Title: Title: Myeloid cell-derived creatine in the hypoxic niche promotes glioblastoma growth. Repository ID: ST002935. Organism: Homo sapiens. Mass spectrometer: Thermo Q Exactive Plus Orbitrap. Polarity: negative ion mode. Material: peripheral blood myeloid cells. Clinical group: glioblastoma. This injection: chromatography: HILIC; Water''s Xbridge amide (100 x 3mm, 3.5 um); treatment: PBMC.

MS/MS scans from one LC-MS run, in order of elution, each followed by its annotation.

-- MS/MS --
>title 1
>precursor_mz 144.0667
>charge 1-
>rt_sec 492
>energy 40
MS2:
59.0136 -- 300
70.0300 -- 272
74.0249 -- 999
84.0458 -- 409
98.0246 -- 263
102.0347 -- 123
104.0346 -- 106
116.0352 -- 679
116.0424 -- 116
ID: The ion is C6H10NO3-. Likely class: Carboxylic acids and derivatives.
Fragment ions: 116.0352: C4H6NO3- (loss of C2H4); 104.0346: C3H6NO3- (loss of C3H4); 98.0246: C4H4NO2- (loss of C2H6O); 84.0458: C4H6NO- (loss of C2H4O2); 74.0249: C2H4NO2- (loss of C4H6O); 70.0300: C3H4NO- (loss of C3H6O2); 59.0136: C2H3O2- (loss of C4H7NO)

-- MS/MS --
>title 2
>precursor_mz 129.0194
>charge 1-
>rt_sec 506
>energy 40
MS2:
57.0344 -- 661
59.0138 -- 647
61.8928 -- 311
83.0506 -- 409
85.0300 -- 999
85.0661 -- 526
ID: Ion C5H5O4-, likely [M-H]- of C5H6O4; structure open.
Possible structures for C5H6O4 [M-H]- (probability): Itaconic acid, C=C(CC(=O)O)C(=O)O: 0.29; Acetylpyruvic acid, CC(=O)CC(=O)C(=O)O: 0.09; 3-hydroxy-3-methyloxolane-2,5-dione, CC1(O)CC(=O)OC1=O: 0.04; O=C1CCC(C(=O)O)O1: 0.04; not listed: 0.54
Fragment ions: 85.0300: C4H5O2- (loss of CO2); 59.0138: C2H3O2- (loss of C3H2O2); 57.0344: C3H5O- (loss of C2O3)

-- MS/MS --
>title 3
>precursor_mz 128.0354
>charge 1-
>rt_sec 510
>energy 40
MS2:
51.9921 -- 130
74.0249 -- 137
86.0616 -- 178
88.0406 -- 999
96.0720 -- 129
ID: The ion is C5H6NO3-.
Possible structures for C5H7NO3 [M-H]- (probability): 2-methylmorpholine-3,5-dione, CC1OCC(=O)NC1=O: 0.07; dimethadione, CC1(C)OC(=O)N=C1O: 0.06; not listed: 0.87
Fragment ions: 74.0249: C2H4NO2- (loss of C3H2O)

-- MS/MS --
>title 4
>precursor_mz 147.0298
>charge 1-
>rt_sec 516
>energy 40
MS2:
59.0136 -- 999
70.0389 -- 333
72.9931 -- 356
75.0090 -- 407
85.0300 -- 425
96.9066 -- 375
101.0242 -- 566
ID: The ion is C5H7O5-.
Fragment ions: 101.0242: C4H5O3- (loss of CH2O2); 85.0300: C4H5O2- (loss of CH2O3); 75.0090: C2H3O3- (loss of C3H4O2); 72.9931: C2HO3- (loss of C3H6O2); 59.0136: C2H3O2- (loss of C3H4O3)

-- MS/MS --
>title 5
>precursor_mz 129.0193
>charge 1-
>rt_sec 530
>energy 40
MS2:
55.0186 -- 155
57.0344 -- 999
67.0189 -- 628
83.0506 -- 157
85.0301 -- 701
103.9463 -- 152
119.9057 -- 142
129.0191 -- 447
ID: The ion is C5H5O4-.
Fragment ions: 129.0191: C5H5O4- precursor; 85.0301: C4H5O2- (loss of CO2); 67.0189: C4H3O- (loss of CH2O3); 57.0344: C3H5O- (loss of C2O3); 55.0186: C3H3O- (loss of C2H2O3)

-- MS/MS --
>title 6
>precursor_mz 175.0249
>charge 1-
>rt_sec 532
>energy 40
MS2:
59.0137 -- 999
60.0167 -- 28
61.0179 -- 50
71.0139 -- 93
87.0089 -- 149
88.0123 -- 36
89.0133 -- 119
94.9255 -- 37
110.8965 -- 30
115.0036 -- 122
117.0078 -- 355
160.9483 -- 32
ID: The ion is C6H7O6-.
Fragment ions: 115.0036: C4H3O4- (loss of C2H4O2); 87.0089: C3H3O3- (loss of C3H4O3); 71.0139: C3H3O2- (loss of C3H4O4); 59.0137: C2H3O2- (loss of C4H4O4)

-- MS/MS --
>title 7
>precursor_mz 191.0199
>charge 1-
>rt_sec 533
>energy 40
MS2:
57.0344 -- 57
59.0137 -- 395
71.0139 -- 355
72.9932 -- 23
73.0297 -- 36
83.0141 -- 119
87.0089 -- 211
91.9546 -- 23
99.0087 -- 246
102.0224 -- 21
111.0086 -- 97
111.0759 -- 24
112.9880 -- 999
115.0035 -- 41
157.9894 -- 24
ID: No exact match. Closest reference: Dehydroascorbic acid, O=C1OC(C(O)CO)C(=O)C1=O ([M-H]- 173.0092), shifted by +18.0106 (+H2O). That gives C6H7O7-. The formula is firmer than the structure.
Fragment ions: 115.0035: C4H3O4- (loss of C2H4O3); 112.9880: C4HO4- (loss of C2H6O3); 111.0086: C5H3O3- (loss of CH4O4); 99.0087: C4H3O3- (loss of C2H4O4); 87.0089: C3H3O3- (loss of C3H4O4); 83.0141: C4H3O2- (loss of C2H4O5); 73.0297: C3H5O2- (loss of C3H2O5); 72.9932: C2HO3- (loss of C4H6O4); 71.0139: C3H3O2- (loss of C3H4O5); 59.0137: C2H3O2- (loss of C4H4O5); 57.0344: C3H5O- (loss of C3H2O6)

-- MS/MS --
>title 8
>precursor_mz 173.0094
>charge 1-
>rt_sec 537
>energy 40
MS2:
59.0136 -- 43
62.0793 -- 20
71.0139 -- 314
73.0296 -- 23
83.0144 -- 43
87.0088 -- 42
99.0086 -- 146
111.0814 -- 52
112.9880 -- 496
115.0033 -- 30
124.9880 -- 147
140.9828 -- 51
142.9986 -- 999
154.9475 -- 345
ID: C6H6O6, seen as [M-H]-. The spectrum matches Dehydroascorbic acid, O=C1OC(C(O)CO)C(=O)C1=O (MSI level 2).
Fragment ions: 142.9986: C5H3O5- (loss of CH2O); 115.0033: C4H3O4- (loss of C2H2O2); 112.9880: C4HO4- from *C1OC(=O)C(=O)C1=O; 99.0086: C4H3O3- (loss of C2H2O3); 87.0088: C3H3O3- (loss of C3H2O3); 83.0144: C4H3O2- (loss of C2H2O4); 73.0296: C3H5O2- (loss of C3O4); 71.0139: C3H3O2- (loss of C3H2O4); 59.0136: C2H3O2- acetate or sugar cross-ring ion

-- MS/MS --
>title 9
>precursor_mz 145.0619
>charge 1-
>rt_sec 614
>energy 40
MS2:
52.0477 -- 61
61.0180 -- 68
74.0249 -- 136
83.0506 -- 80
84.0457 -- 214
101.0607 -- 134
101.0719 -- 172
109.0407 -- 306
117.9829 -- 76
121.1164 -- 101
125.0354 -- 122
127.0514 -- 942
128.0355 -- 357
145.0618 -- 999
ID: Putatively Glutamine (C5H10N2O3, [M-H]-): O=C(O)C(N)CCC(N)=O Ambiguous: Ala-gly (CC(N)C(=O)NCC(=O)O) fits too.
Fragment ions: 145.0618: C5H9N2O3- precursor; 128.0355: C5H6NO3- (loss of NH3); 127.0514: C5H7N2O2- (loss of H2O); 109.0407: C5H5N2O- (loss of 2 H2O); 101.0719: C4H9N2O- (loss of CO2); 84.0457: C4H6NO- (loss of CH3NO2); 74.0249: C2H4NO2- (loss of C3H5NO)

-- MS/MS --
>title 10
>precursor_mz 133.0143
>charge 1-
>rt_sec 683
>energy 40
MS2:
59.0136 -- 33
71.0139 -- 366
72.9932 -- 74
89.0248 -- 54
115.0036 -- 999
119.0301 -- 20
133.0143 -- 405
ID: The ion is C4H5O5-.
Fragment ions: 133.0143: C4H5O5- precursor; 115.0036: C4H3O4- (loss of H2O); 89.0248: C3H5O3- (loss of CO2); 72.9932: C2HO3- (loss of C2H4O2); 71.0139: C3H3O2- (loss of CH2O3)

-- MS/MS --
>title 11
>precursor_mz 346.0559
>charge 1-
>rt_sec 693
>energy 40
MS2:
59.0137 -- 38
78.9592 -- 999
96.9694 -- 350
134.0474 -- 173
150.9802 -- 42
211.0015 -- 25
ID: Neutral formula C10H14N5O7P ([M-H]-); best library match adenosine 5'-monophosphate, SMILES Nc1ncnc2c1ncn2C1OC(COP(=O)(O)O)C(O)C1O. The spectrum does not separate it from 3'-AMP (Nc1ncnc2c1ncn2C1OC(CO)C(OP(=O)(O)O)C1O).
Fragment ions: 211.0015: C5H8O7P- (loss of C5H5N5); 150.9802: C3H4O5P- (loss of C7H9N5O2); 134.0474: C5H4N5-; 96.9694: H2O4P-; 78.9592: O3P-

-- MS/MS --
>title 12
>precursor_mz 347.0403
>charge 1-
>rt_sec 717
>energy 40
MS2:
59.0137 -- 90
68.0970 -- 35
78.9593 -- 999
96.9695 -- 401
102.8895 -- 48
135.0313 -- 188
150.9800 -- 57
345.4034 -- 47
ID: [M-H]- of C10H13N4O8P: Inosine-5'-monophosphate, O=c1nc[nH]c2c1ncn2C1OC(COP(=O)(O)O)C(O)C1O.
Possible structures for C10H13N4O8P [M-H]- (probability): Inosine-5'-monophosphate, O=c1nc[nH]c2c1ncn2C1OC(COP(=O)(O)O)C(O)C1O: 0.90; not listed: 0.10
Fragment ions: 150.9800: C3H4O5P- (loss of C7H8N4O3); 135.0313: C5H3N4O- from *n1cnc2c(=O)nc[nH]c21; 96.9695: H2O4P- dihydrogen phosphate; 78.9593: O3P- metaphosphate; 59.0137: C2H3O2-

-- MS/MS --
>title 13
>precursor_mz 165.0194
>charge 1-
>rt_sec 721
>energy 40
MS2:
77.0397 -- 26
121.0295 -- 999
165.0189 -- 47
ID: Ion C8H5O4-, likely [M-H]- of C8H6O4; structure open.
Possible structures for C8H6O4 [M-H]- (probability): Terephthalic acid, O=C(O)c1ccc(C(=O)O)cc1: 0.36; not listed: 0.64
Fragment ions: 165.0189: C8H5O4- precursor; 121.0295: C7H5O2- (loss of CO2)

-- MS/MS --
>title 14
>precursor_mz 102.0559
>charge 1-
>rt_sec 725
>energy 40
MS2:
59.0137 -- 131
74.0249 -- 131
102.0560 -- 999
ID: Ion C4H8NO2-, likely [M-H]- of C4H9NO2; structure open.
Fragment ions: 102.0560: C4H8NO2- precursor; 74.0249: C2H4NO2- (loss of C2H4); 59.0137: C2H3O2- (loss of C2H5N)

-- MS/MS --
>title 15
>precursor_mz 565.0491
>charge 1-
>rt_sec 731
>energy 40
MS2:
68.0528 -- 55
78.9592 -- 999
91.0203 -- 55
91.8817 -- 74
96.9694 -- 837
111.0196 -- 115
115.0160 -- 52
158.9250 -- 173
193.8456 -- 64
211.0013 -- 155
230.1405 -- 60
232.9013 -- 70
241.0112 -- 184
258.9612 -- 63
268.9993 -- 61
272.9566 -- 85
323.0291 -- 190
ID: Uridine diphosphate glucose, C15H24N2O17P2, [M-H]-, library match (level 2). SMILES O=c1ccn(C2OC(COP(=O)(O)OP(=O)(O)OC3OC(CO)C(O)C(O)C3O)C(O)C2O)c(=O)[nH]1 No standard was run, so an isomer is possible.
Fragment ions: 272.9566: C5H7O9P2-; 241.0112: C6H10O8P-; 211.0013: C5H8O7P-; 111.0196: C4H3N2O2-; 96.9694: H2O4P-; 78.9592: O3P-

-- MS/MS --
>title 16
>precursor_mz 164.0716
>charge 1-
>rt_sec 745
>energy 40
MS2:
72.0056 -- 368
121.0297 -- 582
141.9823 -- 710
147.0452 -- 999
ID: Ion C9H10NO2-, likely [M-H]- of C9H11NO2; structure open.
Possible structures for C9H11NO2 [M-H]- (probability): Phenylalanine, NC(Cc1ccccc1)C(=O)O: 0.41; not listed: 0.59
Fragment ions: 147.0452: C9H7O2- (loss of NH3); 121.0297: C7H5O2- (loss of C2H5N)

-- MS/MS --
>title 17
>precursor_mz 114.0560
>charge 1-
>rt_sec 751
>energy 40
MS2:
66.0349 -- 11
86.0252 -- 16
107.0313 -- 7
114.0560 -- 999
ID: Ion C5H8NO2-, likely [M-H]- of C5H9NO2; structure open.
Fragment ions: 114.0560: C5H8NO2- precursor; 86.0252: C3H4NO2- (loss of C2H4); 66.0349: C4H4N- (loss of CH4O2)

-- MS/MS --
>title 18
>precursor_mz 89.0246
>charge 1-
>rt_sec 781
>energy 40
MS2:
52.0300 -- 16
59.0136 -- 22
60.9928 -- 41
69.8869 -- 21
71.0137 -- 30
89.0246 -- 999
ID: Ion C3H5O3-, likely [M-H]- of C3H6O3; structure open.
Possible structures for C3H6O3 [M-H]- (probability): Dihydroxyacetone, O=C(CO)CO: 0.36; Glyceraldehyde, O=CC(O)CO: 0.06; 3-hydroxypropionic acid, O=C(O)CCO: 0.03; not listed: 0.55
Fragment ions: 89.0246: C3H5O3- precursor; 71.0137: C3H3O2- (loss of H2O); 60.9928: CHO3- (loss of C2H4); 59.0136: C2H3O2- (loss of CH2O)

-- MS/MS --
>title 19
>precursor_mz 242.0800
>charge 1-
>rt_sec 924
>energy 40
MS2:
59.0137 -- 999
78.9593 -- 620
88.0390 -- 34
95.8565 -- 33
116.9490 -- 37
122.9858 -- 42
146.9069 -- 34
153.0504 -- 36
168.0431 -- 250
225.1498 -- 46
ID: The ion is C7H17NO6P-.
Fragment ions: 168.0431: C4H11NO4P- (loss of C3H6O2); 122.9858: C2H4O4P- (loss of C5H13NO2); 78.9593: O3P- (loss of C7H17NO3); 59.0137: C2H3O2- (loss of C5H14NO4P)

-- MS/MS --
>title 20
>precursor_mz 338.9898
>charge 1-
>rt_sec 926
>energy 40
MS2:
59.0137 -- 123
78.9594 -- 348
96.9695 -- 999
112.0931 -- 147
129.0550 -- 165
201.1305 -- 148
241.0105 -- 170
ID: Ion C6H13O12P2-, likely [M-H]- of C6H14O12P2; structure open. Likely class: Organooxygen compounds.
Possible structures for C6H14O12P2 [M-H]- (probability): Fosfructose, O=P(O)(O)OCC1OC(O)(COP(=O)(O)O)C(O)C1O: 0.30; 1,6-di-O-phosphono-fructose, O=C(COP(=O)(O)O)C(O)C(O)C(O)COP(=O)(O)O: 0.14; Fructose 2,6-bisphosphate, O=P(O)(O)OCC1OC(CO)(OP(=O)(O)O)C(O)C1O: 0.13; not listed: 0.43
Fragment ions: 129.0550: C6H9O3-; 96.9695: H2O4P-; 78.9594: O3P-; 59.0137: C2H3O2-

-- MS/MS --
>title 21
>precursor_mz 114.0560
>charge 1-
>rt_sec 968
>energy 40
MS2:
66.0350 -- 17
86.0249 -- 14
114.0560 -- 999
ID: Proline, O=C(O)C1CCCN1 or a close isomer (C5H9NO2, [M-H]-).
Possible structures for C5H9NO2 [M-H]- (probability): Proline, O=C(O)C1CCCN1: 0.48; not listed: 0.52
Fragment ions: 114.0560: C5H8NO2- precursor; 86.0249: C3H4NO2- (loss of C2H4); 66.0350: C4H4N- (loss of CH4O2)

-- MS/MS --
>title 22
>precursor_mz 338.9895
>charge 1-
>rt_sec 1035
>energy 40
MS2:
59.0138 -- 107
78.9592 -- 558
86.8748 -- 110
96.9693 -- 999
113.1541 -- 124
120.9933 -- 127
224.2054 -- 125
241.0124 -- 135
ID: Ion C6H13O12P2-, likely [M-H]- of C6H14O12P2; structure open.
Possible structures for C6H14O12P2 [M-H]- (probability): Fosfructose, O=P(O)(O)OCC1OC(O)(COP(=O)(O)O)C(O)C1O: 0.30; 1,6-di-O-phosphono-fructose, O=C(COP(=O)(O)O)C(O)C(O)C(O)COP(=O)(O)O: 0.14; Fructose 2,6-bisphosphate, O=P(O)(O)OCC1OC(CO)(OP(=O)(O)O)C(O)C1O: 0.13; not listed: 0.43
Fragment ions: 241.0124: C6H10O8P- (loss of H3PO4); 96.9693: H2O4P-; 78.9592: O3P-; 59.0138: C2H3O2-

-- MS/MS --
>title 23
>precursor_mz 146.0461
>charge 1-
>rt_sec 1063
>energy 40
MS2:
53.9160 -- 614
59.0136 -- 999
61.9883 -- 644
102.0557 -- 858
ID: The ion is C5H8NO4-.
Fragment ions: 102.0557: C4H8NO2- (loss of CO2); 59.0136: C2H3O2- (loss of C3H5NO2)

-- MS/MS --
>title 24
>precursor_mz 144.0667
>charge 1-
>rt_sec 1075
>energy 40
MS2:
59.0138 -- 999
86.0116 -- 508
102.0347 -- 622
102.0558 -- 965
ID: Ion C6H10NO3-, likely [M-H]- of C6H11NO3; structure open.
Fragment ions: 102.0558: C4H8NO2- (loss of C2H2O); 59.0138: C2H3O2- (loss of C4H7NO)
